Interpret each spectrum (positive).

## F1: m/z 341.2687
55.0546 36 "C4H7+" | 57.0702 30 "C4H9+" | 67.0544 25 "C5H7+" | 69.0700 100 "C5H9+" | 71.0856 21 "C5H11+" | 81.0700 55 "C6H9+" | 83.0856 94 "C6H11+" | 95.0856 59 "C7H11+" | 97.1012 87 "C7H13+" | 107.0856 19 "C8H11+" | 109.1013 42 "C8H13+" | 111.1169 34 "C8H15+" | 119.0856 18 "C9H11+" | 121.1013 20 "C9H13+" | 123.1168 22 "C9H15+" | 133.1013 30 "C10H13+" | 147.1169 25 "C11H15+ loss of C9H22O4" | 149.1325 16 "C11H17+ loss of C9H20O4" | 161.1325 24 "C12H17+ loss of C8H20O4" | 245.2263 29 "C18H29+ loss of C2H8O4" | 263.2370 23 "C18H31O+ loss of C2H6O3" | 341.2668 35 "C20H37O4+ (precursor)"
Annotation: Composition C20H37O4+; not identified further. Class: Fatty Acyls. Estimated probability 1.00. RT 404 s.

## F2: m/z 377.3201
57.0702 4 "C4H9+" | 69.0700 20 "C5H9+" | 81.0700 4 "C6H9+" | 83.0856 6 "C6H11+" | 93.0699 3 "C7H9+" | 95.0856 3 "C7H11+" | 97.1013 2 "C7H13+" | 107.0856 3 "C8H11+" | 109.1012 2 "C8H13+" | 121.1013 2 "C9H13+" | 135.1169 3 "C10H15+" | 149.1325 5 "C11H17+" | 157.1013 38 "C12H13+" | 158.1046 3 | 159.1169 33 "C12H15+" | 160.1202 2 | 171.1168 9 "C13H15+" | 183.1169 2 "C14H15+ loss of C14H26" | 197.1326 4 "C15H17+ loss of C13H24" | 251.1794 3 "C19H23+ loss of C9H18" | 253.1950 5 "C19H25+ loss of C9H16" | 377.3203 100 "C28H41+ (precursor)"
Annotation: Composition C28H41+; not identified further. Estimated probability 0.99. RT 404 s.
Candidates for C28H44O2 [M+H-2H2O]+, with the chance of each: CC1=C(C=CC2=CCCC3(C)C2CCC3C(C)C=CC(C)C(C)C)CC(O)CC1O, p=0.06; CC(C)C(C)C=CC(C)C1CCC2C3=C(CCC21C)C1(C)CCC(O)CC1(O)C=C3 (in silico), p=0.05; none of these, p=0.89

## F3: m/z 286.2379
57.0702 16 "C4H9+" | 67.0543 3 "C5H7+" | 69.0336 3 | 69.0700 5 "C5H9+" | 71.0856 16 "C5H11+" | 76.0394 100 "C2H6NO2+" | 81.0700 8 "C6H9+" | 83.0857 3 "C6H11+" | 85.1013 10 "C6H13+" | 95.0856 15 "C7H11+ loss of C9H21NO3" | 97.1014 4 "C7H13+ loss of C9H19NO3" | 109.1013 8 "C8H13+ loss of C8H19NO3" | 111.1168 3 "C8H15+ loss of C8H17NO3" | 113.0598 50 | 123.1169 4 "C9H15+ loss of C7H17NO3" | 126.0188 6 | 137.1327 3 "C10H17+ loss of C6H15NO3" | 211.2058 9 | 258.1495 2 | 268.2993 4 | 269.0815 8 | 286.2393 3 "C16H32NO3+ (precursor)"
Annotation: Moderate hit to Gly-C14:0, CCCCCCCCCCCCCC(=O)NCC(=O)O; C16H31NO3 as [M+H]+. The formula is firmer than the structure. The spectrum does not place double bonds or branches. (Organic acids and derivatives > Carboxylic acids and derivatives). RT 405 s.

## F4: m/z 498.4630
71.0855 1 | 72.0809 2 | 84.0810 1 | 99.0805 3 | 128.1070 1 | 156.1384 91 "C9H18NO+" | 157.1418 4 | 170.1540 6 "C10H20NO+" | 236.1494 5 | 326.3053 5 "C20H40NO2+ loss of C9H20N2O" | 383.3623 1 | 400.3900 1 | 457.1573 4 | 458.1599 1 | 480.3681 1 | 480.4521 2 | 481.4356 3 | 498.4628 100 "C29H60N3O3+ (precursor)"
Annotation: C29H60N3O3+; most likely C29H59N3O3 as [M+H]+. No structure assigned. Estimated probability 0.73. RT 406 s.

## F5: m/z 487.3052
69.0699 7 "C5H9+" | 81.0699 7 "C6H9+" | 95.0855 8 "C7H11+" | 123.0805 9 "C8H11O+" | 145.1011 6 "C11H13+" | 201.1637 11 "C15H21+" | 203.1435 12 "C14H19O+" | 218.1175 7 | 219.1745 27 "C15H23O+" | 229.1585 7 "C16H21O+" | 295.2058 9 "C21H27O+ loss of C8H16O5" | 313.2162 83 "C21H29O2+ loss of C8H14O4" | 314.2205 7 | 314.2766 7 | 341.2110 40 "C22H29O3+ loss of C7H14O3" | 359.2217 9 "C22H31O4+ loss of C7H12O2" | 391.2631 23 "C27H35O2+ loss of C2H8O4" | 409.2734 100 "C27H37O3+ loss of C2H6O3" | 410.2763 15 | 427.2814 14 | 469.2944 25 "C29H41O5+ loss of H2O" | 487.3041 35 "C29H43O6+ (precursor)"
Annotation: Composition C29H43O6+; not identified further. Estimated probability 1.00. RT 407 s.

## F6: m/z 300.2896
57.0702 6 "C4H9+" | 62.0603 100 "C2H8NO+" | 63.0637 1 | 67.0545 2 "C5H7+" | 69.0700 2 "C5H9+" | 71.0856 6 "C5H11+" | 81.0699 3 "C6H9+" | 83.0855 3 "C6H11+" | 85.1012 3 "C6H13+" | 95.0856 5 "C7H11+" | 97.1013 2 "C7H13+" | 109.1012 3 "C8H13+ loss of C10H25NO2" | 123.1169 2 "C9H15+ loss of C9H23NO2" | 165.9777 2 | 231.0651 2 | 259.0604 12 | 260.0641 2 | 282.2781 2 | 283.0609 1 | 283.2632 74 "C18H35O2+ loss of NH3" | 284.2666 10 | 300.2898 26 "C18H38NO2+ (precursor)"
Annotation: [M+H]+ of Palmitoylethanolamide (C18H37NO2); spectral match. CCCCCCCCCCCCCCCC(=O)NCCO Chain, branch and double-bond positions are not determined. Class: Organic acids and derivatives / Carboximidic acids and derivatives. RT 409 s.

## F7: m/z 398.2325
84.0444 27 "C4H6NO+" | 102.0550 36 "C4H8NO2+" | 119.0856 14 "C9H11+" | 152.0342 57 "C7H6NO3+" | 159.1169 19 "C12H15+" | 170.0448 29 "C7H8NO4+" | 173.1325 36 "C13H17+" | 188.0554 96 | 190.0863 23 "C11H12NO2+" | 195.1168 21 "C15H15+" | 197.1326 15 "C15H17+" | 201.1638 19 "C15H21+ loss of C9H11NO4" | 211.1480 19 "C16H19+ loss of C8H13NO4" | 227.1794 15 "C17H23+ loss of C7H9NO4" | 229.1951 68 "C17H25+ loss of C7H7NO4" | 251.1794 100 "C19H23+ loss of C5H9NO4" | 253.1951 48 "C19H25+ loss of C5H7NO4" | 279.1742 50 "C20H23O+ loss of C4H9NO3" | 354.2062 14 "C22H28NO3+ loss of C2H4O" | 370.2377 15 "C23H32NO3+ loss of CO" | 380.2215 25 "C24H30NO3+ loss of H2O" | 398.2318 86 "C24H32NO4+ (precursor)"
Annotation: Composition C24H32NO4+; not identified further. Class: Pyrrolines. Estimated probability 0.94. RT 409 s.

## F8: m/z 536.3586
57.0702 2 | 75.0441 8 "C3H7O2+" | 101.0598 2 | 117.0910 7 "C6H13O2+" | 119.0703 2 | 135.0805 68 "C9H11O+" | 136.0839 3 | 153.0882 3 | 170.1540 23 "C10H20NO+" | 173.0961 16 "C12H13O+" | 175.1119 3 | 183.0992 3 | 184.0736 4 | 191.1066 4 "C12H15O2+" | 209.1173 100 "C12H17O3+" | 210.1208 6 | 235.1329 2 | 251.1642 65 "C15H23O3+" | 252.1675 6 | 253.1436 4 | 309.2060 13 "C18H29O4+" | 495.2661 2
Annotation: Composition C30H50NO7+; not identified further. Class: Benzene and substituted derivatives. Estimated probability 0.97. RT 409 s.

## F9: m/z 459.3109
69.0700 33 "C5H9+" | 81.0700 18 "C6H9+" | 83.0856 16 "C6H11+" | 85.0648 14 "C5H9O+" | 95.0855 15 "C7H11+" | 105.0699 10 "C8H9+" | 107.0855 22 "C8H11+" | 109.1013 12 "C8H13+" | 113.0598 11 "C6H9O2+" | 119.0855 11 "C9H11+" | 135.0805 33 "C9H11O+" | 137.0598 16 "C8H9O2+" | 147.1170 42 "C11H15+" | 161.1327 14 "C12H17+" | 173.0963 17 "C12H13O+" | 191.1068 100 "C12H15O2+" | 199.1481 10 "C15H19+" | 299.2004 82 "C20H27O2+ loss of C8H16O3" | 383.2577 12 "C25H35O3+ loss of C3H8O2" | 423.2895 13 "C28H39O3+ loss of 2 H2O" | 441.3003 52 "C28H41O4+ loss of H2O" | 459.3103 61 "C28H43O5+ (precursor)"
Annotation: Composition C28H43O5+; not identified further. Estimated probability 0.97. RT 409 s.

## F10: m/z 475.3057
57.0702 23 "C4H9+" | 69.0700 99 "C5H9+" | 81.0700 17 "C6H9+" | 83.0856 38 "C6H11+" | 95.0855 12 "C7H11+" | 107.0856 10 "C8H11+" | 125.1326 36 "C9H17+" | 127.0754 27 "C7H11O2+" | 135.0805 18 "C9H11O+" | 161.0962 20 "C11H13O+" | 179.1067 100 "C11H15O2+" | 189.0912 18 "C12H13O2+" | 191.1068 65 "C12H15O2+" | 207.1016 17 "C12H15O3+" | 215.1432 25 "C15H19O+" | 233.1536 14 "C15H21O2+" | 303.2318 95 "C20H31O2+ loss of C8H12O4" | 304.2352 13 | 349.2369 12 "C21H33O4+ loss of C7H10O2" | 438.2250 36 | 439.2286 37 | 475.3044 11 "C28H43O6+ (precursor)"
Annotation: Composition C28H43O6+; not identified further. Class: Prenol lipids. Estimated probability 0.94. RT 410 s.

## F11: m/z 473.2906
69.0700 40 "C5H9+" | 81.0699 14 "C6H9+" | 83.0856 22 "C6H11+" | 93.0699 21 "C7H9+" | 95.0856 21 "C7H11+" | 105.0700 18 "C8H9+" | 107.0856 27 "C8H11+" | 109.1013 14 "C8H13+" | 111.0441 14 "C6H7O2+" | 119.0856 23 "C9H11+" | 121.1013 21 "C9H13+" | 123.1169 20 "C9H15+" | 133.1013 20 "C10H13+" | 137.0598 15 "C8H9O2+" | 145.1013 15 "C11H13+" | 147.1169 43 "C11H15+" | 161.1325 20 "C12H17+" | 251.0915 100 "C13H15O5+" | 437.2669 14 | 438.2237 16 | 455.2747 19 | 473.2877 64 "C28H41O6+ (precursor)"
Annotation: Composition C28H41O6+; not identified further. Estimated probability 0.99. RT 412 s.
Candidates for C28H40O6 [M+H]+, with the chance of each: Macrocarpal E, CC(C)CC(c1c(O)c(C=O)c(O)c(C=O)c1O)C1CCC(C)C2=CC(C(C)(C)O)CCC21C, p=0.19; CC(C)CC(=O)c1c(O)c(C=O)c(O)c(CC2(C)CC3C(C2)C(C)(O)CCC2C3C2(C)C)c1O, p=0.10; CC(C)CC(=O)c1c(O)c(C=O)c(O)c(CC2(C)CCC3C2=CC(C(C)(C)O)CCC3C)c1O, p=0.06; C=C1CCC(Cc2c(O)c(C=O)c(O)c(C(=O)CC(C)C)c2O)C2(C)CCC(C(C)(C)O)CC12, p=0.06; CC(C)CC(=O)c1c(O)c(C=O)c(O)c(CC2(C)CCC3C2C2C(CCC3(C)O)C2(C)C)c1O, p=0.04; none of these, p=0.55

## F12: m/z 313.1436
57.0338 2 | 57.0702 8 "C4H9+" | 67.0544 1 | 69.0700 2 | 71.0856 6 "C5H11+" | 81.0699 3 | 83.0856 3 | 85.1012 4 "C6H13+" | 91.0543 100 "C7H7+" | 92.0576 4 | 95.0856 4 "C7H11+" | 97.1012 2 | 109.1013 2 | 123.1170 2 | 149.0234 40 "C8H5O3+ loss of C11H16O" | 150.0268 2 | 202.1072 1 | 205.0862 1 | 272.2582 1 | 273.0760 2
Annotation: Benzyl butyl phthalate, CCCCOC(=O)c1ccccc1C(=O)OCc1ccccc1 or a close isomer (C19H20O4, [M+H]+). Class: Benzene and substituted derivatives. Estimated probability 0.92. RT 413 s.
Candidates for C19H20O4 [M+H]+, with the chance of each: Benzyl butyl phthalate, CCCCOC(=O)c1ccccc1C(=O)OCc1ccccc1, p=0.92; none of these, p=0.08

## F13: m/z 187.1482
55.0546 3 "C4H7+ loss of C10H12" | 57.0702 2 "C4H9+ loss of C10H10" | 67.0544 3 "C5H7+ loss of C9H12" | 69.0700 1 "C5H9+ loss of C9H10" | 79.0542 2 "C6H7+ loss of C8H12" | 81.0699 5 "C6H9+ loss of C8H10" | 88.0216 2 | 91.0542 4 "C7H7+ loss of C7H12" | 93.0699 5 "C7H9+ loss of C7H10" | 95.0856 8 "C7H11+ loss of C7H8" | 102.0550 1 | 105.0700 16 "C8H9+ loss of C6H10" | 107.0856 4 "C8H11+ loss of C6H8" | 117.0699 3 "C9H9+ loss of C5H10" | 119.0856 6 "C9H11+ loss of C5H8" | 131.0856 15 "C10H11+ loss of C4H8" | 133.1013 2 "C10H13+ loss of C4H6" | 145.1012 25 "C11H13+ loss of C3H6" | 146.1044 2 | 159.1168 7 "C12H15+ loss of C2H4" | 185.1328 2 | 187.1482 100 "C14H19+ (precursor)"
Annotation: Composition C14H19+; not identified further. Estimated probability 1.00. RT 414 s.

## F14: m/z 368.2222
60.0447 7 "C2H6NO+" | 81.0699 11 "C6H9+" | 95.0856 5 "C7H11+" | 98.0237 9 "C4H4NO2+" | 106.0499 28 "C3H8NO3+" | 183.1170 5 "C14H15+ loss of C9H15NO3" | 185.1326 11 "C14H17+ loss of C9H13NO3" | 197.1325 6 "C15H17+ loss of C8H13NO3" | 213.1276 5 "C15H17O+ loss of C8H13NO2" | 225.1638 17 "C17H21+ loss of C6H9NO3" | 244.1332 6 "C15H18NO2+ loss of C8H12O" | 256.1333 10 "C16H18NO2+ loss of C7H12O" | 265.1589 6 "C19H21O+ loss of C4H9NO2" | 267.1744 7 "C19H23O+ loss of C4H7NO2" | 274.1439 6 "C16H20NO3+ loss of C7H10" | 282.1489 10 "C18H20NO2+ loss of C5H10O" | 288.1595 11 "C17H22NO3+ loss of C6H8" | 293.1537 6 "C20H21O2+ loss of C3H9NO" | 300.1594 18 "C18H22NO3+ loss of C5H8" | 324.1957 18 "C21H26NO2+ loss of C2H4O" | 326.1749 8 "C20H24NO3+ loss of C3H6" | 368.2218 100 "C23H30NO3+ (precursor)"
Annotation: Composition C23H30NO3+; not identified further. Estimated probability 0.99. RT 414 s.

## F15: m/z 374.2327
81.0699 23 "C6H9+" | 83.0855 13 "C6H11+" | 93.0699 5 | 95.0856 10 "C7H11+" | 105.0699 12 "C8H9+" | 107.0856 5 | 119.0856 19 "C9H11+" | 133.1013 9 "C10H13+" | 147.1169 8 "C11H15+" | 152.0707 7 "C8H10NO2+" | 170.0812 9 "C8H12NO3+" | 175.1482 100 "C13H19+ loss of C9H13NO4" | 176.1516 9 | 177.1638 7 "C13H21+ loss of C9H11NO4" | 182.0813 6 "C9H12NO3+ loss of C13H20O" | 188.0555 7 | 189.1641 5 "C14H21+ loss of C8H11NO4" | 200.0918 6 "C9H14NO4+ loss of C13H18" | 205.1953 6 "C15H25+ loss of C7H7NO4" | 346.2375 6 "C21H32NO3+ loss of CO" | 356.2219 18 "C22H30NO3+ loss of H2O" | 374.2327 16 "C22H32NO4+ (precursor)"
Annotation: [M+H]+ of C22H31NO4. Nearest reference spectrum Equisetin, CC=CC1C=CC2CC(C)CCC2C1(C)C(O)=C1C(=O)C(CO)N(C)C1=O; the fit is partial, so an isomer is as likely. Compound class: Pyrrolidines. RT 414 s.

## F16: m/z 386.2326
79.0543 8 "C6H7+" | 84.0444 11 "C4H6NO+" | 93.0700 6 "C7H9+" | 95.0856 8 "C7H11+" | 105.0700 18 "C8H9+" | 107.0856 12 "C8H11+" | 119.0856 7 "C9H11+" | 131.0856 16 "C10H11+" | 145.1012 21 "C11H13+" | 149.1326 7 "C11H17+" | 152.0343 9 "C7H6NO3+" | 159.1170 8 "C12H15+" | 178.0863 13 "C10H12NO2+" | 182.0813 6 "C9H12NO3+" | 187.1482 100 "C14H19+ loss of C9H13NO4" | 188.0555 13 | 188.1516 10 | 196.0969 29 "C10H14NO3+ loss of C13H18O" | 215.1794 7 | 318.1699 6 "C18H24NO4+ loss of C5H8" | 368.2215 14 "C23H30NO3+ loss of H2O" | 386.2322 35 "C23H32NO4+ (precursor)"
Annotation: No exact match. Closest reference: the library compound, CC=CC=CC1C=CC2CC(C)CCC2C1(C)C(=O)c1c(O)[nH]c(C(C)O)c1O ([M+H]+ 400.2482), shifted by -14.0157 (-CH2). Likely C23H31NO4, observed as [M+H]+. Most simply one CH2 fewer (demethylated form or lower homolog), position undetermined. The formula is firmer than the structure. RT 415 s.

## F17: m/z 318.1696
60.0447 9 "C2H6NO+" | 84.0444 12 "C4H6NO+" | 102.0550 17 "C4H8NO2+" | 119.0856 7 "C9H11+ loss of C9H13NO4" | 126.0186 6 "C5H4NO3+ loss of C13H20O" | 133.1013 12 "C10H13+ loss of C8H11NO4" | 135.0805 8 "C9H11O+ loss of C9H13NO3" | 144.0656 10 "C6H10NO3+ loss of C12H14O" | 147.1169 9 "C11H15+ loss of C7H9NO4" | 149.1326 85 "C11H17+ loss of C7H7NO4" | 150.1359 6 | 152.0343 35 "C7H6NO3+ loss of C11H18O" | 170.0448 24 "C7H8NO4+ loss of C11H16" | 175.1117 13 "C12H15O+ loss of C6H9NO3" | 177.1275 12 "C12H17O+ loss of C6H7NO3" | 188.0554 76 | 256.1335 6 "C16H18NO2+ loss of C2H6O2" | 272.0810 9 | 274.1437 10 "C16H20NO3+ loss of C2H4O" | 290.1750 44 "C17H24NO3+ loss of CO" | 300.1596 15 "C18H22NO3+ loss of H2O" | 318.1703 100 "C18H24NO4+ (precursor)"
Annotation: Composition C18H24NO4+; not identified further. Estimated probability 0.97. RT 416 s.

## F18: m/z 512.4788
72.0808 2 | 85.1012 1 | 113.0961 4 "C7H13O+" | 170.1539 100 "C10H20NO+" | 171.1574 6 | 184.1696 2 | 326.3052 6 "C20H40NO2+ loss of C10H22N2O" | 383.3628 1 | 400.3896 1 | 494.4684 2 | 495.4525 3 | 512.4785 95 "C30H62N3O3+ (precursor)"
Annotation: Tentative composition C30H62N3O3+. Estimated probability 0.67. RT 420 s.

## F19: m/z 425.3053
57.0703 10 "C4H9+" | 67.0544 9 "C5H7+" | 69.0701 38 "C5H9+" | 81.0700 29 "C6H9+" | 83.0856 19 "C6H11+" | 93.0700 12 "C7H9+" | 95.0856 42 "C7H11+" | 99.0806 17 "C6H11O+" | 107.0856 19 "C8H11+" | 109.1013 18 "C8H13+" | 121.1013 12 "C9H13+" | 123.1169 18 "C9H15+" | 126.0914 13 | 133.1013 9 "C10H13+" | 135.1170 9 "C10H15+" | 137.1326 12 "C10H17+" | 139.1118 9 "C9H15O+" | 173.0963 26 "C12H13O+" | 243.1382 11 "C16H19O2+ loss of C12H22O" | 283.1696 13 "C19H23O2+ loss of C9H18O" | 407.2946 29 "C28H39O2+ loss of H2O" | 425.3070 100 "C28H41O3+ (precursor)"
Annotation: Composition C28H41O3+; not identified further. Possibly formed in the source. Estimated probability 1.00. RT 421 s.

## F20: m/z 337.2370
57.0702 11 "C4H9+" | 67.0544 18 "C5H7+" | 69.0700 17 "C5H9+" | 81.0700 28 "C6H9+" | 83.0856 14 "C6H11+" | 85.0648 9 "C5H9O+" | 93.0700 11 "C7H9+" | 95.0856 29 "C7H11+" | 97.1013 10 "C7H13+" | 107.0856 14 "C8H11+" | 109.1013 17 "C8H13+" | 121.1012 9 "C9H13+" | 123.0805 16 "C8H11O+" | 123.1169 9 "C9H15+" | 235.1695 12 "C15H23O2+ loss of C5H10O2" | 266.1906 14 | 277.2163 14 "C18H29O2+ loss of C2H4O2" | 291.2321 14 "C19H31O2+ loss of CH2O2" | 301.2165 13 "C20H29O2+ loss of 2 H2O" | 319.2269 100 "C20H31O3+ loss of H2O" | 320.2293 12 | 337.2374 88 "C20H33O4+ (precursor)"
Annotation: Composition C20H33O4+; not identified further. Estimated probability 1.00. RT 422 s.

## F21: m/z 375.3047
55.0546 2 "C4H7+" | 57.0702 7 "C4H9+" | 69.0700 41 "C5H9+" | 81.0700 3 "C6H9+" | 83.0856 11 "C6H11+" | 95.0856 4 "C7H11+" | 109.1012 3 "C8H13+" | 157.1013 10 "C12H13+" | 195.1170 5 "C15H15+ loss of C13H24" | 197.1327 3 "C15H17+ loss of C13H22" | 207.1172 2 "C16H15+ loss of C12H24" | 209.1326 7 "C16H17+ loss of C12H22" | 211.1481 4 "C16H19+ loss of C12H20" | 221.1326 3 "C17H17+ loss of C11H22" | 223.1483 8 "C17H19+ loss of C11H20" | 234.1401 2 | 235.1481 7 "C18H19+ loss of C10H20" | 249.1639 29 "C19H21+ loss of C9H18" | 250.1711 19 "C19H22+•" | 251.1792 18 "C19H23+ loss of C9H16" | 291.2109 3 "C22H27+ loss of C6H12" | 375.3041 100 "C28H39+ (precursor)"
Annotation: Composition C28H39+; not identified further. Estimated probability 1.00. RT 422 s.

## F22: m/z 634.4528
57.0702 16 "C4H9+" | 71.0856 36 "C5H11+" | 85.1012 24 "C6H13+" | 87.0441 19 "C4H7O2+" | 89.0597 100 "C4H9O2+" | 121.0649 16 "C8H9O+" | 130.0863 4 | 131.0704 8 "C6H11O3+" | 133.0860 68 "C6H13O3+" | 147.0805 9 "C10H11O+" | 149.0961 4 "C10H13O+" | 165.0911 12 "C10H13O2+" | 175.0968 4 "C8H15O4+" | 177.1123 23 "C8H17O4+" | 209.1172 5 "C12H17O3+" | 221.1382 4 "C10H21O5+" | 247.2057 24 "C17H27O+" | 291.2320 29 "C19H31O2+" | 335.2581 8 "C21H35O3+" | 491.2848 5 "C24H43O10+ loss of C9H21N" | 617.4253 15 "C33H61O10+ loss of NH3" | 634.4532 8 "C33H64NO10+ (precursor)"
Annotation: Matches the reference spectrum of Nonoxynol-9. Formula C33H60O10, ion [M+NH4]+, structure CCCCCCCCCc1ccc(OCCOCCOCCOCCOCCOCCOCCOCCOCCO)cc1. Compound class: Benzenoids > Phenol ethers. RT 423 s.

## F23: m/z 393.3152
57.0702 24 "C4H9+" | 69.0700 100 "C5H9+" | 81.0700 10 "C6H9+" | 83.0856 30 "C6H11+" | 95.0856 12 "C7H11+" | 109.1013 9 "C8H13+" | 125.1326 10 "C9H17+" | 149.0235 12 | 155.0105 10 | 157.1014 16 "C12H13+" | 175.1119 14 "C12H15O+" | 182.1182 10 | 196.0971 10 | 209.1327 11 "C16H17+ loss of C12H24O" | 249.1640 31 "C19H21+ loss of C9H20O" | 250.1706 12 | 251.1795 20 "C19H23+ loss of C9H18O" | 267.1747 18 "C19H23O+ loss of C9H18" | 291.2110 9 "C22H27+ loss of C6H14O" | 375.3047 53 "C28H39+ loss of H2O" | 376.3083 11 | 393.3155 74 "C28H41O+ (precursor)"
Annotation: Composition C28H41O+; not identified further. Class: Steroids and steroid derivatives. Estimated probability 0.96. RT 423 s.

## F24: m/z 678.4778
57.0702 15 "C4H9+" | 71.0856 35 "C5H11+" | 85.1012 22 "C6H13+" | 87.0441 22 "C4H7O2+" | 89.0597 100 "C4H9O2+" | 121.0649 14 "C8H9O+" | 130.0864 6 | 131.0704 9 "C6H11O3+" | 133.0860 71 "C6H13O3+" | 147.0806 9 "C10H11O+" | 149.0961 5 "C10H13O+" | 165.0911 10 "C10H13O2+" | 175.0966 5 "C8H15O4+" | 177.1123 24 "C8H17O4+" | 184.0736 4 | 209.1174 4 | 221.1381 5 "C10H21O5+" | 247.2058 20 "C17H27O+" | 291.2320 28 "C19H31O2+" | 335.2579 6 "C21H35O3+" | 661.4522 10 "C35H65O11+ loss of NH3" | 678.4852 4 "C35H68NO11+ (precursor)"
Annotation: Composition C35H68NO11+; not identified further. Estimated probability 0.99. RT 423 s.

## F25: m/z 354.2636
67.0544 66 "C5H7+" | 79.0543 22 "C6H7+" | 81.0700 95 "C6H9+" | 93.0700 52 "C7H9+" | 95.0856 76 "C7H11+" | 107.0856 42 "C8H11+" | 109.1013 48 "C8H13+" | 121.1013 50 "C9H13+" | 123.1169 45 "C9H15+" | 131.0856 21 "C10H11+" | 133.1013 21 "C10H13+" | 135.1169 40 "C10H15+" | 147.1170 23 "C11H15+" | 149.1326 41 "C11H17+" | 159.1169 20 "C12H15+ loss of C8H21NO4" | 161.1325 20 "C12H17+ loss of C8H19NO4" | 163.1482 32 "C12H19+ loss of C8H17NO4" | 173.1326 28 "C13H17+ loss of C7H19NO4" | 243.2109 36 "C18H27+ loss of C2H9NO4" | 261.2215 100 "C18H29O+ loss of C2H7NO3" | 262.2247 36 | 277.2163 35 "C18H29O2+ loss of C2H7NO2"
Annotation: C20H36NO4+; most likely C20H32O4 as [M+NH4]+. No structure assigned. Estimated probability 0.98. RT 424 s.

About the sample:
Species: Alternaria
Acquired on: Q Exactive
Sample: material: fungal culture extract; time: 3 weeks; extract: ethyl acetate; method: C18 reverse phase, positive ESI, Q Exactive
Study: Chemical and Genetic Fungal Diversity
MassIVE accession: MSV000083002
